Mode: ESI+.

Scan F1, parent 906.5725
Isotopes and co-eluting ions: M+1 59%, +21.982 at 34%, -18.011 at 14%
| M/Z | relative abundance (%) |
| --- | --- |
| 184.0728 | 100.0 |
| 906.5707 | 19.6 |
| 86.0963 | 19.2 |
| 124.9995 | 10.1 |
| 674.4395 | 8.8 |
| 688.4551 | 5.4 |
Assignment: Not annotated. It comes off at 427 s. Collision energy 32.

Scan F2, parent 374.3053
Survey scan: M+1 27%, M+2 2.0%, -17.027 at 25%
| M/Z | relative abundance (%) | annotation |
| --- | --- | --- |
| 93.0698 | 100.0 | C7H9+ |
| 81.0699 | 90.8 | C6H9+ |
| 119.0852 | 82.4 | C9H11+ |
| 91.0542 | 77.8 | C7H7+ |
| 67.0541 | 76.3 | C5H7+ |
| 95.0854 | 75.8 | C7H11+ |
| 131.0852 | 75.4 | C10H11+ |
| 107.0852 | 72.2 | C8H11+ |
| 121.1008 | 68.0 |  |
| 105.0697 | 65.0 | C8H9+ |
Assignment: Ion formula C24H40NO2+; adduct and structure open. It comes off at 429 s. Collision energy 32.

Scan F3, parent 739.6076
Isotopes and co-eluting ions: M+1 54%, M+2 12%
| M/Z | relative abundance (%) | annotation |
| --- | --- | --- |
| 381.2968 | 100.0 | C21H42NaO4+ |
| 184.0727 | 4.2 |  |
| 382.2994 | 4.1 |  |
Assignment: Ion formula C42H84NaO8+; adduct and structure open. It comes off at 432 s. Collision energy 32.

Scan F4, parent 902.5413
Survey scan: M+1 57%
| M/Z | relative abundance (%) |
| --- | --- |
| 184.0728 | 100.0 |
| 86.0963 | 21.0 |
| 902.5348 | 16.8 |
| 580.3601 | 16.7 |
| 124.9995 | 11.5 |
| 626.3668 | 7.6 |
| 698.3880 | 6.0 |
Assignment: Unknown. It comes off at 432 s. Collision energy 32.

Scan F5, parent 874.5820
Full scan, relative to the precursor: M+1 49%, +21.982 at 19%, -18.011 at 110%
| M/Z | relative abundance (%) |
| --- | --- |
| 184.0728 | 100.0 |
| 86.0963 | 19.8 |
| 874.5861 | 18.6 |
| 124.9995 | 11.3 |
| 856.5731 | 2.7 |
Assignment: Unknown. It comes off at 433 s. Collision energy 32.

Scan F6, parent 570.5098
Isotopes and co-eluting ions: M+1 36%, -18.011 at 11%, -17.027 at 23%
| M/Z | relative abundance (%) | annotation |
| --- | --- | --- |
| 109.1010 | 100.0 | C8H13+ |
| 535.4722 | 95.4 | C34H63O4+ loss of H2O + NH3 |
| 69.0698 | 79.5 | C5H9+ |
| 95.0853 | 75.3 | C7H11+ |
| 123.1166 | 66.1 |  |
| 517.4603 | 60.7 | C34H61O3+ loss of 2 H2O + NH3 |
| 83.0854 | 54.8 | C6H11+ |
| 57.0700 | 39.0 | C4H9+ |
| 81.0698 | 38.0 | C6H9+ |
| 97.1010 | 37.7 | C7H13+ |
Assignment: C34H68NO5+; most likely C34H64O5 as [M+NH4]+. No structure assigned. It comes off at 434 s. Collision energy 32.

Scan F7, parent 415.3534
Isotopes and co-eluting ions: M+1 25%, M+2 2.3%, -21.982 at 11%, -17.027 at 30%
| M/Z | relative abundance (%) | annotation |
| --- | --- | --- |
| 132.0652 | 100.0 | C5H10NO3+ |
| 114.0547 | 51.8 | C5H8NO2+ |
| 398.3261 | 18.9 | C23H44NO4+ loss of NH3 |
| 70.0650 | 6.4 | C4H8N+ |
| 81.0698 | 6.3 | C6H9+ |
| 95.0855 | 5.4 | C7H11+ |
| 415.3595 | 4.7 |  |
| 109.1010 | 3.5 |  |
| 99.0437 | 2.8 |  |
| 57.0701 | 2.7 |  |
Assignment: C23H47N2O4+; most likely C23H43NO4 as [M+NH4]+. No structure assigned. It comes off at 434 s. Collision energy 32.

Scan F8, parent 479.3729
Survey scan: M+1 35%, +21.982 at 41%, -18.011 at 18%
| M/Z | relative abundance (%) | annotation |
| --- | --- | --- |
| 153.0543 | 100.0 | C8H9O3+ |
| 57.0700 | 93.3 | C4H9+ |
| 71.0854 | 82.4 | C5H11+ |
| 419.3507 | 63.7 | C27H47O3+ loss of C2H4O2 |
| 85.1011 | 58.7 | C6H13+ |
| 89.0596 | 54.4 |  |
| 461.3605 | 39.5 | C29H49O4+ loss of H2O |
| 372.1020 | 38.2 |  |
| 69.0698 | 35.4 | C5H9+ |
| 125.0595 | 34.6 | C7H9O2+ |
Assignment: C29H51O5+; most likely C29H50O5 as [M+H]+. No structure assigned. It comes off at 434 s. Collision energy 32.

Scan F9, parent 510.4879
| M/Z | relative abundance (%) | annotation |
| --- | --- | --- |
| 369.3357 | 100.0 | C23H45O3+ |
| 493.4615 | 81.0 | C32H61O3+ loss of NH3 |
| 475.4503 | 65.2 | C32H59O2+ loss of H2O + NH3 |
| 69.0698 | 58.4 | C5H9+ |
| 109.1010 | 58.3 | C8H13+ |
| 95.0854 | 48.8 | C7H11+ |
| 57.0700 | 40.1 | C4H9+ |
| 83.0854 | 37.5 | C6H11+ |
| 97.1011 | 35.1 | C7H13+ |
| 123.1165 | 34.4 |  |
Assignment: Ion formula C32H64NO3+; adduct and structure open. It comes off at 435 s. Collision energy 32.

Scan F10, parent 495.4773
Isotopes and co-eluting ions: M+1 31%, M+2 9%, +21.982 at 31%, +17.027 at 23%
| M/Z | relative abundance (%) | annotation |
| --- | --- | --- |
| 109.1010 | 100.0 | C8H13+ |
| 95.0854 | 53.7 | C7H11+ |
| 69.0698 | 53.6 | C5H9+ |
| 151.1479 | 47.3 | C11H19+ |
| 435.3073 | 43.5 |  |
| 123.1165 | 43.5 |  |
| 83.0854 | 36.1 | C6H11+ |
| 81.0697 | 26.7 | C6H9+ |
| 97.1011 | 26.5 | C7H13+ |
| 477.4697 | 24.3 |  |
Assignment: Ion formula probably C32H63O3+. This ion alone may not settle the call. It comes off at 436 s. Collision energy 32.

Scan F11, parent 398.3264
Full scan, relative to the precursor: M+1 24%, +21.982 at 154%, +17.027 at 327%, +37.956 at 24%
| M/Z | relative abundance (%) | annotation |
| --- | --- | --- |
| 132.0652 | 100.0 | C5H10NO3+ |
| 114.0547 | 51.3 | C5H8NO2+ |
| 70.0651 | 6.7 |  |
| 57.0699 | 3.9 |  |
| 109.1010 | 3.5 | C8H13+ |
| 95.0855 | 3.5 | C7H11+ |
| 81.0699 | 3.1 | C6H9+ |
| 69.0698 | 2.3 |  |
| 71.0855 | 2.2 |  |
Assignment: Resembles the [M+H]+ spectrum of Ser-C18:0 (CCCCCCCCCCCCCCCCCC(=O)NC(CO)C(=O)O, m/z 372.3108); the precursor differs by +C2H2. 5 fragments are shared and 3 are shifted. Ion C23H44NO4+, neutral C23H43NO4. Probably C2H2 more (two carbons and a double bond); the site is not known. The scaffold is a hypothesis. Possibly an in-source product of F7. It comes off at 436 s. Collision energy 32.

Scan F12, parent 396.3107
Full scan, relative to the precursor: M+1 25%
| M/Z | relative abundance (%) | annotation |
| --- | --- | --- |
| 123.0436 | 100.0 | C7H7O2+ |
| 379.2824 | 16.1 | C23H39O4+ loss of NH3 |
| 95.0489 | 11.2 | C6H7O+ |
| 202.2156 | 2.2 |  |
Assignment: C23H42NO4+; most likely C23H38O4 as [M+NH4]+. No structure assigned. It comes off at 438 s. Collision energy 32.

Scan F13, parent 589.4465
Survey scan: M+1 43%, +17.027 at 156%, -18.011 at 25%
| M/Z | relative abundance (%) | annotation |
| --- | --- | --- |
| 109.1010 | 100.0 | C8H13+ |
| 315.1948 | 24.2 | C20H27O3+ |
| 127.1114 | 24.2 | C8H15O+ |
| 589.4399 | 18.2 | precursor |
| 161.0958 | 16.9 | C11H13O+ |
| 325.2728 | 16.2 | C20H37O3+ |
| 69.0698 | 15.3 | C5H9+ |
| 67.0541 | 15.1 | C5H7+ |
| 95.0854 | 14.0 | C7H11+ |
| 95.0490 | 13.4 | C6H7O+ |
Assignment: Ion formula C36H61O6+; adduct and structure open. It comes off at 440 s. Collision energy 32.

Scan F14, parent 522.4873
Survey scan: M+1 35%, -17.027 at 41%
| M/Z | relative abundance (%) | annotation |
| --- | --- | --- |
| 505.4605 | 100.0 | C33H61O3+ loss of NH3 |
| 109.1010 | 29.9 | C8H13+ |
| 69.0697 | 24.2 | C5H9+ |
| 95.0854 | 18.4 | C7H11+ |
| 123.1165 | 17.2 |  |
| 83.0854 | 16.2 | C6H11+ |
| 97.1011 | 11.3 | C7H13+ |
| 81.0698 | 10.7 | C6H9+ |
| 151.1481 | 10.2 | C11H19+ |
| 57.0700 | 9.0 | C4H9+ |
Assignment: Ion formula probably C33H64NO3+. This ion alone may not settle the call. It comes off at 440 s. Collision energy 32.

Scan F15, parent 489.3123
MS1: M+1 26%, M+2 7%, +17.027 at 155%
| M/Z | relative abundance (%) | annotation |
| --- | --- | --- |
| 377.1869 | 100.0 | C21H30O4P+ |
| 265.0620 | 69.4 | C13H14O4P+ |
| 489.3117 | 66.0 | precursor |
| 433.2492 | 62.4 | C25H38O4P+ loss of C4H8 |
| 321.1247 | 46.4 | C17H22O4P+ |
| 57.0700 | 21.9 | C4H9+ |
| 378.1909 | 4.0 |  |
| 189.0307 | 3.4 |  |
| 434.2527 | 3.0 |  |
| 147.1169 | 2.5 |  |
Assignment: C29H46O4P+; most likely C29H45O4P as [M+H]+. No structure assigned. Class: Organic phosphoric acids and derivatives. It comes off at 441 s. Collision energy 32.
Candidates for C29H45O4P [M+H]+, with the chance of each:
  bis(2,4-ditert-butylphenyl) methyl phosphate, COP(=O)(Oc1ccc(C(C)(C)C)cc1C(C)(C)C)Oc1ccc(C(C)(C)C)cc1C(C)(C)C 0.30
  Cc1cc(C(C)(C)C)c(OP(=O)(O)Oc2ccc(C(C)(C)C)cc2C(C)(C)C)c(C(C)(C)C)c1 (in silico) 0.08
  none of these 0.62

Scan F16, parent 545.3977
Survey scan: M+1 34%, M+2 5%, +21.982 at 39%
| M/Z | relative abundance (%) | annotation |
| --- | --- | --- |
| 415.3345 | 100.0 | C23H47N2O2S+ |
| 527.3863 | 43.2 | C29H55N2O4S+ loss of H2O |
| 149.0740 | 34.3 | C5H13N2OS+ |
| 338.3051 | 31.1 | C21H40NO2+ |
| 132.0474 | 10.9 | C5H10NOS+ |
| 102.0371 | 10.3 | C4H8NS+ |
| 72.0443 | 10.0 | C3H6NO+ |
| 78.0371 | 7.8 | C2H8NS+ |
| 57.0700 | 7.6 | C4H9+ |
| 131.0634 | 7.4 | C5H11N2S+ |
Assignment: C29H57N2O5S+; most likely C29H56N2O5S as [M+H]+. No structure assigned. It comes off at 442 s. Collision energy 32.
Candidates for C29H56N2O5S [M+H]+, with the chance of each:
  CCCCCCCCCCCCCCCCCC(=O)SCCNC(=O)CCNC(=O)C(O)C(C)(C)CO (in silico) 0.21
  none of these 0.79

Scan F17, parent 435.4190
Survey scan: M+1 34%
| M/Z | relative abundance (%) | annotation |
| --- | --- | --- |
| 109.1010 | 100.0 | C8H13+ |
| 435.4187 | 62.2 | precursor |
| 95.0854 | 43.6 | C7H11+ |
| 123.1165 | 39.1 |  |
| 69.0698 | 39.0 | C5H9+ |
| 151.1479 | 38.9 | C11H19+ |
| 85.0647 | 35.0 | C5H9O+ |
| 83.0854 | 30.9 | C6H11+ |
| 97.1010 | 21.6 | C7H13+ |
| 81.0698 | 21.2 | C6H9+ |
Assignment: Ion formula C29H55O2+; adduct and structure open. It comes off at 444 s. Collision energy 32.

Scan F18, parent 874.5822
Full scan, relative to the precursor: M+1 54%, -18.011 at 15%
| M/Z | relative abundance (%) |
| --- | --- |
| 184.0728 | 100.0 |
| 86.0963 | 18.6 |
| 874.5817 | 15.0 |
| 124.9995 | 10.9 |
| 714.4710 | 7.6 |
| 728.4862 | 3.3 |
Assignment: Unassigned. It comes off at 446 s. Collision energy 32.

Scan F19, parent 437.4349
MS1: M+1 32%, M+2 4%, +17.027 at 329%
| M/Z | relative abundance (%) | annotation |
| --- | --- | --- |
| 437.4342 | 100.0 | precursor |
| 69.0698 | 72.9 | C5H9+ |
| 109.1010 | 41.5 | C8H13+ |
| 83.0854 | 38.2 | C6H11+ |
| 97.1010 | 33.3 | C7H13+ |
| 111.1166 | 29.1 | C8H15+ |
| 95.0854 | 28.2 | C7H11+ |
| 123.1165 | 25.6 |  |
| 57.0700 | 19.6 | C4H9+ |
| 151.1478 | 18.4 | C11H19+ |
Assignment: Ion formula C29H57O2+; adduct and structure open. It comes off at 446 s. Collision energy 32.

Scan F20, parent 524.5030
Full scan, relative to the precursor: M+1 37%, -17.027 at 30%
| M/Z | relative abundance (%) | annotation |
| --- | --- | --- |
| 507.4760 | 100.0 | C33H63O3+ loss of NH3 |
| 489.4662 | 45.7 | C33H61O2+ loss of H2O + NH3 |
| 109.1010 | 34.5 | C8H13+ |
| 69.0697 | 29.4 | C5H9+ |
| 95.0853 | 21.6 | C7H11+ |
| 123.1165 | 21.5 |  |
| 83.0854 | 20.0 | C6H11+ |
| 97.1010 | 15.6 | C7H13+ |
| 151.1478 | 14.8 | C11H19+ |
| 184.0727 | 14.5 |  |
Assignment: Ion formula C33H66NO3+; adduct and structure open. It comes off at 448 s. Collision energy 32.

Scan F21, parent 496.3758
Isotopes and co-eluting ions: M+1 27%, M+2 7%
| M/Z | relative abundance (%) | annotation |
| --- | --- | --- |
| 62.0601 | 100.0 | C2H8NO+ |
| 496.3768 | 81.5 | precursor |
| 453.3330 | 54.3 | C23H50O6P+ loss of C2H5N |
| 478.3656 | 36.3 | C25H53NO5P+ loss of H2O |
| 75.0440 | 28.7 | C3H7O2+ |
| 57.0700 | 18.8 | C4H9+ |
| 98.9841 | 17.3 | H4O4P+ |
| 71.0854 | 16.9 | C5H11+ |
| 184.0731 | 15.9 | C5H15NO4P+ |
| 104.1069 | 13.3 | C5H14NO+ |
Assignment: Ion formula C25H55NO6P+; adduct and structure open. It comes off at 448 s. Collision energy 32.

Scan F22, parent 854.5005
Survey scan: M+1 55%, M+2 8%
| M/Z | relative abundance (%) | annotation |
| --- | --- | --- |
| 184.0728 | 100.0 |  |
| 669.4883 | 53.8 |  |
| 86.0963 | 19.6 |  |
| 124.9995 | 13.2 |  |
| 91.0541 | 13.2 | C7H7+ |
| 185.0764 | 10.1 |  |
| 67.0542 | 9.0 | C5H7+ |
| 79.0541 | 8.8 | C6H7+ |
| 71.0854 | 8.1 | C5H11+ |
| 93.0698 | 7.6 | C7H9+ |
Assignment: Level 3: PS 42:11 | C48H72NO10P | [M+H]+. It comes off at 448 s. Collision energy 32.

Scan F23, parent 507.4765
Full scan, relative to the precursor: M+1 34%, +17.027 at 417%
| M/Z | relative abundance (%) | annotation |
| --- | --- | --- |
| 489.4660 | 100.0 | C33H61O2+ loss of H2O |
| 507.4757 | 91.0 | precursor |
| 109.1010 | 64.9 | C8H13+ |
| 69.0698 | 58.6 | C5H9+ |
| 95.0854 | 43.2 | C7H11+ |
| 123.1165 | 37.1 |  |
| 83.0854 | 37.0 | C6H11+ |
| 97.1010 | 32.6 | C7H13+ |
| 151.1478 | 30.6 | C11H19+ |
| 111.1166 | 23.2 | C8H15+ |
Assignment: Ion formula C33H63O3+; adduct and structure open. It comes off at 449 s. Collision energy 32.

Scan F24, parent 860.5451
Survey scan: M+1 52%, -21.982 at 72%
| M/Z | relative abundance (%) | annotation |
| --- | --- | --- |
| 385.2732 | 100.0 |  |
| 361.2733 | 95.3 | C23H37O3+ |
| 184.0730 | 29.0 | C5H15NO4P+ |
| 67.0542 | 24.4 | C5H7+ |
| 91.0541 | 22.3 | C7H7+ |
| 79.0541 | 21.0 | C6H7+ |
| 93.0698 | 19.6 | C7H9+ |
| 81.0698 | 18.3 | C6H9+ |
| 95.0854 | 15.1 | C7H11+ |
| 119.0854 | 12.9 | C9H11+ |
Assignment: Ion formula C48H79NO10P+; adduct and structure open. It comes off at 449 s. Collision energy 32.

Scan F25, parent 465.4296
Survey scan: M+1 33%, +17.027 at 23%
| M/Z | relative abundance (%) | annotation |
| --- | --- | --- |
| 109.1010 | 100.0 | C8H13+ |
| 123.1165 | 72.6 |  |
| 69.0698 | 63.0 | C5H9+ |
| 95.0854 | 61.5 | C7H11+ |
| 151.1479 | 47.9 | C11H19+ |
| 447.4202 | 43.6 | C30H55O2+ loss of H2O |
| 83.0854 | 42.6 | C6H11+ |
| 97.1010 | 39.7 | C7H13+ |
| 81.0698 | 34.6 | C6H9+ |
| 465.4312 | 34.1 | precursor |
Assignment: Ion formula C30H57O3+; adduct and structure open. It comes off at 450 s. Collision energy 32.

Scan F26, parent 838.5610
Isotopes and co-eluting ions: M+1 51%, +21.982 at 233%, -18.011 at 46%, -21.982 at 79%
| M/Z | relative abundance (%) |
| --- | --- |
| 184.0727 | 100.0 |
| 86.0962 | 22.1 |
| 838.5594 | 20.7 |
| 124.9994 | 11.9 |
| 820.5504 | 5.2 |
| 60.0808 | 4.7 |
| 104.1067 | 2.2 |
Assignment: No confident match or formula. It comes off at 450 s. Collision energy 32.

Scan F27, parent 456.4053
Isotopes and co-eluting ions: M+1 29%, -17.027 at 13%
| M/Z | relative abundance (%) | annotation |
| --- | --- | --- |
| 109.1010 | 100.0 | C8H13+ |
| 197.1167 | 82.3 | C11H17O3+ |
| 127.1114 | 57.0 | C8H15O+ |
| 179.1062 | 48.5 | C11H15O2+ |
| 421.3666 | 29.1 | C27H49O3+ loss of H2O + NH3 |
| 95.0489 | 22.9 | C6H7O+ |
| 439.3758 | 18.0 | C27H51O4+ loss of NH3 |
| 137.0958 | 16.4 | C9H13O+ |
| 155.1064 | 15.3 | C9H15O2+ |
| 439.4401 | 14.3 |  |
Assignment: Ion formula probably C27H54NO4+. It comes off at 450 s. Collision energy 32.

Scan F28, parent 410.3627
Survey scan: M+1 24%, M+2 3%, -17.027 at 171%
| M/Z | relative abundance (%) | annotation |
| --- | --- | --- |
| 137.0958 | 100.0 | C9H13O+ |
| 93.0698 | 55.3 | C7H9+ |
| 95.0853 | 15.7 | C7H11+ |
| 119.0850 | 9.4 | C9H11+ |
| 95.0490 | 7.2 | C6H7O+ |
| 322.3111 | 6.9 | C21H40NO+ loss of C4H8O2 |
| 109.1007 | 6.8 | C8H13+ |
| 69.0696 | 4.9 | C5H9+ |
| 393.3834 | 4.3 |  |
| 72.0807 | 3.9 |  |
Assignment: Ion formula C25H48NO3+; adduct and structure open. It comes off at 451 s. Collision energy 32.

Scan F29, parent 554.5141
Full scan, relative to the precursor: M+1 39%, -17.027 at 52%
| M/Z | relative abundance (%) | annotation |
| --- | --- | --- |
| 109.1011 | 100.0 | C8H13+ |
| 501.4659 | 79.6 | C34H61O2+ loss of 2 H2O + NH3 |
| 123.1166 | 77.3 |  |
| 69.0698 | 75.9 | C5H9+ |
| 95.0855 | 65.5 | C7H11+ |
| 519.4778 | 61.0 | C34H63O3+ loss of H2O + NH3 |
| 83.0854 | 53.9 | C6H11+ |
| 299.2001 | 51.8 |  |
| 81.0698 | 47.6 | C6H9+ |
| 537.4897 | 47.6 | C34H65O4+ loss of NH3 |
Assignment: C34H68NO4+; most likely C34H64O4 as [M+NH4]+. No structure assigned. It comes off at 451 s. Collision energy 32.

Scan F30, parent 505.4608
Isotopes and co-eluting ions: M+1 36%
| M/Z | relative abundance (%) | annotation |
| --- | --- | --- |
| 505.4606 | 100.0 | precursor |
| 69.0698 | 21.4 | C5H9+ |
| 109.1010 | 18.8 | C8H13+ |
| 83.0854 | 11.6 | C6H11+ |
| 95.0854 | 11.0 | C7H11+ |
| 123.1166 | 10.1 |  |
| 97.1010 | 8.5 | C7H13+ |
| 81.0698 | 7.4 | C6H9+ |
| 57.0700 | 7.1 | C4H9+ |
| 487.4508 | 6.2 | C33H59O2+ loss of H2O |
Assignment: Ion formula C33H61O3+; adduct and structure open. It comes off at 452 s. Collision energy 32.

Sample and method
Source: Mus musculus
Instrument: Thermo Q Exactive HF hybrid Orbitrap
Sample: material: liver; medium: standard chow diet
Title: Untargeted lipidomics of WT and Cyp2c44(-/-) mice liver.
